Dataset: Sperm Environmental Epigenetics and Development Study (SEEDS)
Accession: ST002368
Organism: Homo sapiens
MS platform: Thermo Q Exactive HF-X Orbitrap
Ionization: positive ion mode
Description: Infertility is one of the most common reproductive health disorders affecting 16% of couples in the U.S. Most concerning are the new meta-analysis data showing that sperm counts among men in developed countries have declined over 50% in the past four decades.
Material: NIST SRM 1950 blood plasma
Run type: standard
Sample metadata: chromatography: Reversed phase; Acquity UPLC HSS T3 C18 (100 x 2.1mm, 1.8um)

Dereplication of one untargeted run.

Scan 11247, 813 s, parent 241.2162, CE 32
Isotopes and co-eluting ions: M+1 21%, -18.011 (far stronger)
mass=85.101;height=100 (C6H13+),mass=135.117;height=56
mass=57.070;height=50 (C4H9+),mass=125.096;height=50 (C8H13O+)
mass=69.070;height=47 (C5H9+),mass=209.190;height=40 (C14H25O+ (loss of CH4O))
mass=83.085;height=37 (C6H11+),mass=183.912;height=37
mass=185.154;height=36 (C11H21O2+ (loss of C4H8)),mass=223.206;height=35 (C15H27O+ (loss of H2O))
mass=85.065;height=34 (C5H9O+),mass=153.128;height=31 (C10H17O+ (loss of C5H12O))
mass=167.143;height=30 (C11H19O+ (loss of C4H10O)),mass=111.081;height=30 (C7H11O+)
mass=95.086;height=27 (C7H11+),mass=73.065;height=25 (C4H9O+)
mass=107.085;height=25 (C8H11+),mass=109.102;height=23 (C8H13+)
mass=181.157;height=19,mass=59.049;height=17 (C3H7O+)
mass=121.102;height=17 (C9H13+),mass=213.013;height=15
Interpretation: The ion is C15H29O2+.

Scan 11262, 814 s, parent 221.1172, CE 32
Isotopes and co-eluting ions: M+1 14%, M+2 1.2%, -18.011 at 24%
mass=221.117;height=100 (C13H17O3+ (precursor)),mass=165.055;height=73 (C9H9O3+ (loss of C4H8))
mass=179.107;height=63 (C11H15O2+ (loss of C2H2O)),mass=161.096;height=38 (C11H13O+ (loss of C2H4O2))
mass=203.107;height=16 (C13H15O2+ (loss of H2O)),mass=137.060;height=13 (C8H9O2+ (loss of C5H8O))
mass=57.070;height=11 (C4H9+),mass=175.112;height=10 (C12H15O+ (loss of CH2O2))
mass=163.006;height=7,mass=175.007;height=5
mass=193.123;height=4 (C12H17O2+ (loss of CO)),mass=133.101;height=3 (C10H13+ (loss of C3H4O3))
mass=71.049;height=3 (C4H7O+),mass=144.995;height=3
mass=161.013;height=2,mass=118.979;height=2
mass=84.960;height=2,mass=160.988;height=2
mass=99.079;height=1
Interpretation: The ion is C13H17O3+.

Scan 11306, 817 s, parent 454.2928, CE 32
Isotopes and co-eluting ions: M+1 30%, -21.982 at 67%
mass=454.293;height=100 (C26H41NNaO4+ (precursor)),mass=436.282;height=2 (C26H39NNaO3+ (loss of H2O))
mass=80.948;height=1,mass=98.021;height=1 (C2H5NNaO2+)
mass=208.884;height=1
Interpretation: The ion is C26H41NNaO4+. This ion alone may not settle the call.

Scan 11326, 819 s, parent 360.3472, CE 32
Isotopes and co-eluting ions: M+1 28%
mass=360.346;height=100 (C21H46NO3+ (precursor)),mass=298.311;height=29 (C19H40NO+ (loss of C2H6O2))
mass=88.076;height=7 (C4H10NO+),mass=102.092;height=5 (C5H12NO+)
mass=70.065;height=3 (C4H8N+),mass=342.329;height=2
mass=57.070;height=1 (C4H9+)
Interpretation: The ion is C21H46NO3+. Class: Organonitrogen compounds.

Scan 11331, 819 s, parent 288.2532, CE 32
mass=106.086;height=100 (C4H12NO2+),mass=88.076;height=59 (C4H10NO+)
mass=57.070;height=23 (C4H9+),mass=70.065;height=21 (C4H8N+)
mass=270.280;height=20,mass=71.086;height=17 (C5H11+)
mass=85.101;height=9,mass=102.092;height=9
mass=72.066;height=6
Interpretation: Lauryl diethanolamide, C16H33NO3, [M+H]+, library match (level 2). SMILES CCCCCCCCCCCC(=O)N(CCO)CCO Chain, branch and double-bond positions are not determined. Belongs to Lipids and lipid-like molecules > Fatty Acyls.

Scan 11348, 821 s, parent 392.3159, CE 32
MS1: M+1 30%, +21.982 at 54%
mass=392.316;height=100 (C24H42NO3+ (precursor)),mass=149.060;height=90 (C9H9O2+)
mass=270.279;height=80 (C17H36NO+),mass=105.034;height=15 (C7H5O+)
mass=88.076;height=12 (C4H10NO+),mass=102.092;height=8 (C5H12NO+)
mass=70.065;height=3,mass=149.022;height=3
mass=149.029;height=3,mass=57.070;height=3
mass=150.027;height=2,mass=71.086;height=2
Interpretation: Best ion formula, uncertain: C24H42NO3+. Class: Benzene and substituted derivatives.
Structure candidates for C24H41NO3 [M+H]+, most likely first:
0.19 CCCCCCCCCCCCCN(CCO)CCOC(=O)c1ccccc1 (in silico)
0.81 none of these

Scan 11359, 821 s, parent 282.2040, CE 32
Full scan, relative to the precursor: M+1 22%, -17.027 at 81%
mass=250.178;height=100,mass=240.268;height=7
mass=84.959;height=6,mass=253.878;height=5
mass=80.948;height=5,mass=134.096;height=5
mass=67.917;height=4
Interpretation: Unassigned.

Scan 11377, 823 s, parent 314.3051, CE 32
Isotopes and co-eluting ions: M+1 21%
mass=296.295;height=100 (C19H38NO+ (loss of H2O)),mass=314.305;height=75 (C19H40NO2+ (precursor))
mass=255.232;height=21 (C16H31O2+ (loss of C3H9N)),mass=100.076;height=15 (C5H10NO+)
mass=300.065;height=13,mass=86.060;height=8 (C4H8NO+)
mass=301.062;height=5,mass=300.150;height=4
mass=283.161;height=4,mass=282.056;height=4
mass=91.055;height=4,mass=80.948;height=4
mass=84.960;height=3,mass=57.070;height=3
mass=58.065;height=2,mass=189.830;height=2
mass=60.071;height=2,mass=56.960;height=2
Interpretation: The ion is C19H40NO2+.

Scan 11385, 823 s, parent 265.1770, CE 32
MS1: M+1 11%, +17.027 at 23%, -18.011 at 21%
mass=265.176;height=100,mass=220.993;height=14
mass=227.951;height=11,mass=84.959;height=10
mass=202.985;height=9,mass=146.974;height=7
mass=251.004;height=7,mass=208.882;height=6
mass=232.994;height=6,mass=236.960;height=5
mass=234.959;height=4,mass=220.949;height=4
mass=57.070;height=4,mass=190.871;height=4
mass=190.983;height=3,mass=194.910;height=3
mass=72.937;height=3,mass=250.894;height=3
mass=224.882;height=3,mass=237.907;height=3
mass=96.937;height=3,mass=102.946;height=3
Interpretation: No confident match or formula.

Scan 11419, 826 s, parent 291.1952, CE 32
mass=249.185;height=100 (C16H25O2+ (loss of C2H2O)),mass=291.197;height=55 (C18H27O3+ (precursor))
mass=233.153;height=4 (C15H21O2+ (loss of C3H6O)),mass=249.230;height=2
mass=218.868;height=2
Interpretation: The ion is C18H27O3+.

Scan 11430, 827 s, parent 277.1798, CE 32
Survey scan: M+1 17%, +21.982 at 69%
mass=277.180;height=100 (C17H25O3+ (precursor)),mass=235.169;height=84 (C15H23O2+ (loss of C2H2O))
mass=179.107;height=13 (C11H15O2+ (loss of C6H10O)),mass=57.070;height=7 (C4H9+)
mass=219.137;height=2
Interpretation: The ion is C17H25O3+.

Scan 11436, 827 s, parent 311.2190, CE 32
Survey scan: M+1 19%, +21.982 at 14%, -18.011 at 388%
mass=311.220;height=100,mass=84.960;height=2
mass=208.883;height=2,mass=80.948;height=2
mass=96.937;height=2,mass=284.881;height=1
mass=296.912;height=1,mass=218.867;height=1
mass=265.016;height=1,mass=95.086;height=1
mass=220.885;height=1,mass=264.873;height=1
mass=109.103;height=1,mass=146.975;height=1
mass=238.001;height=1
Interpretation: No confident match or formula.

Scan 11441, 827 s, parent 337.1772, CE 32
mass=127.037;height=100 (C4H8NaO3+),mass=129.052;height=37 (C4H10NaO3+)
mass=218.869;height=28,mass=291.103;height=21
mass=202.875;height=16,mass=220.885;height=14
mass=290.958;height=10
Interpretation: The ion is C20H26NaO3+. This ion alone may not settle the call.

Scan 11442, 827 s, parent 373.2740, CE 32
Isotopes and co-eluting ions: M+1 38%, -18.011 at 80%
mass=355.263;height=100 (C24H35O2+ (loss of H2O)),mass=159.118;height=27 (C12H15+)
mass=337.250;height=20,mass=173.131;height=20
mass=80.948;height=19,mass=161.129;height=17
mass=147.116;height=16 (C11H15+),mass=160.143;height=12
mass=89.001;height=11,mass=361.667;height=11
mass=135.116;height=11,mass=277.834;height=10
Interpretation: The ion is C24H37O3+. Class: Steroids and steroid derivatives.

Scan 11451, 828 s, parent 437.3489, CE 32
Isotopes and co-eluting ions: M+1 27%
mass=437.349;height=100 (C24H45N4O3+ (precursor)),mass=158.093;height=52 (C6H12N3O2+)
mass=175.119;height=45 (C6H15N4O2+),mass=70.065;height=24 (C4H8N+)
mass=116.071;height=21 (C5H10NO2+),mass=60.056;height=17
mass=112.087;height=7 (C5H10N3+),mass=130.097;height=7 (C5H12N3O+)
mass=420.320;height=6,mass=322.287;height=5
mass=115.086;height=2,mass=392.327;height=2
mass=159.077;height=2,mass=72.081;height=2
mass=81.070;height=1,mass=95.085;height=1
mass=157.109;height=1,mass=419.339;height=1
mass=113.071;height=1
Interpretation: Ion C24H45N4O3+, likely [M+H]+ of C24H44N4O3; structure open. Class: Carboxylic acids and derivatives.

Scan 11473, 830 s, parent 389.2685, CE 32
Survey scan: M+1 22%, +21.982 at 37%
mass=389.268;height=100 (C24H37O4+ (precursor)),mass=97.065;height=60 (C6H9O+)
mass=353.247;height=52 (C24H33O2+ (loss of 2 H2O)),mass=371.260;height=38
mass=335.237;height=28 (C24H31O+ (loss of 3 H2O)),mass=177.127;height=24 (C12H17O+)
mass=159.117;height=16 (C12H15+),mass=189.129;height=8
mass=175.113;height=8 (C12H15O+),mass=157.101;height=7 (C12H13+)
mass=121.064;height=7 (C8H9O+),mass=125.060;height=6 (C7H9O2+)
mass=105.069;height=6 (C8H9+),mass=145.102;height=6 (C11H13+)
mass=95.086;height=6 (C7H11+),mass=109.065;height=6 (C7H9O+)
mass=121.102;height=6 (C9H13+),mass=147.117;height=6 (C11H15+)
mass=149.097;height=6 (C10H13O+),mass=163.113;height=6 (C11H15O+)
mass=133.102;height=6 (C10H13+),mass=80.948;height=5
Interpretation: The ion is C24H37O4+. Class: Steroids and steroid derivatives.

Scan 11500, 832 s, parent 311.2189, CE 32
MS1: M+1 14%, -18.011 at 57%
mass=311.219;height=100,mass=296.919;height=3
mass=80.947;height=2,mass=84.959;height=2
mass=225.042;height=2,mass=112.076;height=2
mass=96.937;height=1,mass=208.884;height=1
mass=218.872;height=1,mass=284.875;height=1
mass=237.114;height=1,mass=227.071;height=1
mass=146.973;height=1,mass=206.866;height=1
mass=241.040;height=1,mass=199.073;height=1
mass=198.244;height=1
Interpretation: Not annotated.

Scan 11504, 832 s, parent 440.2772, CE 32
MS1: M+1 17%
mass=184.074;height=100 (C5H15NO4P+),mass=104.107;height=71 (C5H14NO+)
mass=440.279;height=36 (C20H43NO7P+ (precursor)),mass=86.096;height=16 (C5H12N+)
mass=422.270;height=8,mass=125.000;height=8 (C2H6O4P+)
mass=60.081;height=5 (C3H10N+),mass=257.213;height=4
mass=397.907;height=3,mass=208.883;height=2
Interpretation: lysophosphatidylcholine; LPC 12:0; C20H42NO7P; [M+H]+.

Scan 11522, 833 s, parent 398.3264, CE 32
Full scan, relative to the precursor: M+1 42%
mass=85.028;height=100 (C4H5O2+),mass=398.332;height=89
mass=60.081;height=12 (C3H10N+),mass=339.253;height=8 (C20H35O4+ (loss of C3H9N))
mass=80.949;height=6,mass=353.046;height=5
mass=384.126;height=5,mass=302.808;height=4
mass=200.145;height=4
Interpretation: CAR 16:1, C23H43NO4, [M+H]+; acylcarnitine by its class-specific fragments.

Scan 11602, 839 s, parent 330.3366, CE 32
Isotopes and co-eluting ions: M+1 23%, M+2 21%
mass=330.337;height=100 (C20H44NO2+ (precursor)),mass=88.076;height=5
mass=312.328;height=4,mass=106.087;height=4
mass=98.984;height=4,mass=102.092;height=2
mass=70.065;height=2,mass=57.070;height=1 (C4H9+)
mass=71.085;height=1 (C5H11+),mass=95.085;height=1 (C7H11+)
mass=277.216;height=1,mass=81.070;height=1 (C6H9+)
mass=69.070;height=1 (C5H9+),mass=85.101;height=1 (C6H13+)
mass=284.943;height=1
Interpretation: The ion is C20H44NO2+.

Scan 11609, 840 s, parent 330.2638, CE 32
mass=88.076;height=100,mass=312.327;height=85
mass=106.086;height=78,mass=98.984;height=72
mass=70.065;height=45,mass=57.070;height=30 (C4H9+)
mass=102.091;height=29,mass=71.086;height=20 (C5H11+)
mass=121.101;height=15 (C9H13+),mass=80.948;height=14
mass=85.102;height=14 (C6H13+),mass=269.249;height=13 (C17H33O2+ (loss of CH3NO2))
mass=82.944;height=11,mass=69.058;height=11
mass=52.028;height=10
Interpretation: The ion is C18H36NO4+. This ion alone may not settle the call.

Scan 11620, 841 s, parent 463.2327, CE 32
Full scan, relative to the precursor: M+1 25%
mass=191.107;height=100 (C12H15O2+),mass=205.122;height=78 (C13H17O2+)
mass=287.201;height=76 (C19H27O2+),mass=141.018;height=68 (C6H5O4+)
mass=217.123;height=27 (C14H17O2+),mass=245.154;height=16 (C16H21O2+)
mass=165.091;height=13 (C10H13O2+),mass=85.028;height=13 (C4H5O2+)
mass=113.023;height=12 (C5H5O3+),mass=159.029;height=10 (C6H7O5+)
mass=149.060;height=9 (C9H9O2+),mass=95.013;height=8 (C5H3O2+)
mass=163.075;height=8 (C10H11O2+),mass=231.138;height=7 (C15H19O2+)
mass=367.140;height=6 (C18H23O8+ (loss of C7H12)),mass=463.228;height=6 (C25H35O8+ (precursor))
mass=285.186;height=6 (C19H25O2+),mass=297.186;height=5 (C20H25O2+)
mass=131.033;height=4,mass=203.108;height=4
mass=73.029;height=3,mass=175.076;height=3
Interpretation: The ion is C25H35O8+.

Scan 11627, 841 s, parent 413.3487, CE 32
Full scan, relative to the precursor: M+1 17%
mass=158.093;height=100 (C6H12N3O2+),mass=175.119;height=81 (C6H15N4O2+)
mass=70.065;height=42 (C4H8N+),mass=116.071;height=40 (C5H10NO2+)
mass=60.056;height=30,mass=396.322;height=15 (C22H42N3O3+ (loss of NH3))
mass=112.087;height=13 (C5H10N3+),mass=130.098;height=12 (C5H12N3O+)
mass=298.284;height=10,mass=301.143;height=8
mass=256.263;height=8,mass=368.327;height=4
mass=157.109;height=3 (C6H13N4O+),mass=115.086;height=3 (C5H11N2O+)
mass=114.102;height=3 (C5H12N3+),mass=72.081;height=3 (C4H10N+)
mass=95.085;height=2 (C7H11+),mass=159.078;height=2
mass=189.015;height=2
Interpretation: Level 3: C22H44N4O3 | [M+H]+ | C16:0 N-Acyl Arginine or isomer | O=C(O)C(CCCN=C(N)N)NC(=O)CCCCCCCCCCCCCCC Chain isomers are possible.

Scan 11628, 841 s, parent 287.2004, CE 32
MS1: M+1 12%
mass=287.202;height=100 (C19H27O2+ (precursor)),mass=191.107;height=80 (C12H15O2+ (loss of C7H12))
mass=205.122;height=54 (C13H17O2+ (loss of C6H10)),mass=217.123;height=43 (C14H17O2+ (loss of C5H10))
mass=245.153;height=30 (C16H21O2+ (loss of C3H6)),mass=165.091;height=30 (C10H13O2+)
mass=149.060;height=18 (C9H9O2+),mass=231.138;height=15 (C15H19O2+ (loss of C4H8))
mass=163.076;height=14 (C10H11O2+),mass=175.075;height=10 (C11H11O2+)
mass=109.101;height=9 (C8H13+),mass=203.107;height=8 (C13H15O2+ (loss of C6H12))
mass=220.885;height=8,mass=84.960;height=7
mass=189.092;height=6 (C12H13O2+ (loss of C7H14)),mass=218.871;height=5
mass=229.114;height=5,mass=83.086;height=5 (C6H11+)
mass=247.124;height=5,mass=258.887;height=4
mass=227.146;height=4,mass=179.108;height=3
Interpretation: The ion is C19H27O2+. Class: Prenol lipids.

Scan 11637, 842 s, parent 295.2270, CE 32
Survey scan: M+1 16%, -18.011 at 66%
mass=295.230;height=100 (C18H31O3+ (precursor)),mass=277.217;height=56 (C18H29O2+ (loss of H2O))
mass=99.081;height=15 (C6H11O+),mass=71.086;height=14 (C5H11+)
mass=151.113;height=13 (C10H15O+),mass=81.070;height=13 (C6H9+)
mass=67.054;height=12 (C5H7+),mass=93.070;height=12 (C7H9+)
mass=95.086;height=12 (C7H11+),mass=109.101;height=11 (C8H13+)
mass=165.129;height=11,mass=107.085;height=10 (C8H11+)
mass=121.102;height=9 (C9H13+),mass=267.091;height=9
mass=135.117;height=8 (C10H15+),mass=236.877;height=8
mass=125.095;height=8 (C8H13O+),mass=208.884;height=8
mass=137.096;height=8 (C9H13O+),mass=250.897;height=8
mass=79.054;height=7 (C6H7+),mass=133.102;height=7 (C10H13+)
Interpretation: [M+H]+ of C18H30O3. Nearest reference: FA 18:3;O; the fit is partial. The places of the oxygens and of any double bond are not determined. Belongs to fatty acid.
